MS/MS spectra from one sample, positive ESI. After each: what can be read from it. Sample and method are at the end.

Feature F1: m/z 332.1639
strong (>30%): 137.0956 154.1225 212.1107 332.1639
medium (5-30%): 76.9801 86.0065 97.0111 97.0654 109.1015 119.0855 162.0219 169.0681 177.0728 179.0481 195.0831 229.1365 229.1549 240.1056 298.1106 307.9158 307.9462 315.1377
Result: Formula only (level 4): C14H25N3O4S, [M+H]+. RT 2.4 min.
Peaks: 86.0065 = C3H4NS+ | 97.0111 = C5H5S+ | 97.0654 = C6H9O+ | 109.1015 = C8H13+ | 119.0855 = C9H11+ | 137.0956 = C9H13O+ | 154.1225 = C9H16NO+ | 162.0219 = C5H8NO3S+ | 169.0681 = C9H13OS+ | 177.0728 = C11H13S+ | 179.0481 = C5H11N2O3S+ | 195.0831 = C11H15OS+ | 212.1107 = C11H18NOS+ | 229.1365 = C11H21N2OS+ | 229.1549 = C11H21N2O3+ | 240.1056 = C12H18NO2S+ | 315.1377 = C14H23N2O4S+ | 332.1639 = precursor

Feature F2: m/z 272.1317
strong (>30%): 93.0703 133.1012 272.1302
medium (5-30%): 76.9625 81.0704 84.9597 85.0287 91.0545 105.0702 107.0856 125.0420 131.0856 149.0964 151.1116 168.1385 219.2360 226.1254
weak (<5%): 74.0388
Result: Ion formula probably C13H22NO3S+. (p = 0.78). RT 2.7 min.
Peaks: 81.0704 = C6H9+ | 85.0287 = C4H5O2+ | 91.0545 = C7H7+ | 93.0703 = C7H9+ | 105.0702 = C8H9+ | 107.0856 = C8H11+ | 125.0420 = C7H9S+ | 131.0856 = C10H11+ | 133.1012 = C10H13+ | 149.0964 = C10H13O+ | 151.1116 = C10H15O+ | 168.1385 = C10H18NO+ | 226.1254 = C12H20NOS+ | 272.1302 = precursor

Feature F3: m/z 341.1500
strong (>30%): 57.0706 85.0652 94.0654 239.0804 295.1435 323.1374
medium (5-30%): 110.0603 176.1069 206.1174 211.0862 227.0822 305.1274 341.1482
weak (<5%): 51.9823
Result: C19H21N2O4+; most likely C19H20N2O4 as [M+H]+. No structure assigned. (p = 0.99). RT 3.8 min.
Candidates for C19H20N2O4 [M+H]+, with the chance of each: 0.20 CCCCC1(O)C(=O)N(c2ccccc2)N(c2ccc(O)cc2)C1=O | 0.07 3-[[3-(3-methylbutanoylamino)benzoyl]amino]benzoic acid, CC(C)CC(=O)Nc1cccc(C(=O)Nc2cccc(C(=O)O)c2)c1 | 0.73 other
Peaks: 57.0706 = C4H9+ | 85.0652 = C5H9O+ | 94.0654 = C6H8N+ | 110.0603 = C6H8NO+ | 176.1069 = C11H14NO+ | 206.1174 = C12H16NO2+ | 211.0862 = C13H11N2O+ | 227.0822 = C13H11N2O2+ | 295.1435 = C18H19N2O2+ | 305.1274 = C19H17N2O2+ | 341.1482 = precursor

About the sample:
Organism: Homo sapiens
MS platform: Q Exactive
Sample: method: C18 reverse phase, ESI positive, Q Exactive; extract: methanol-water (1:1); time: visit T3; clinical group: rheumatoid arthritis; treatment: anti-inflammatory diet; material: blood plasma
Data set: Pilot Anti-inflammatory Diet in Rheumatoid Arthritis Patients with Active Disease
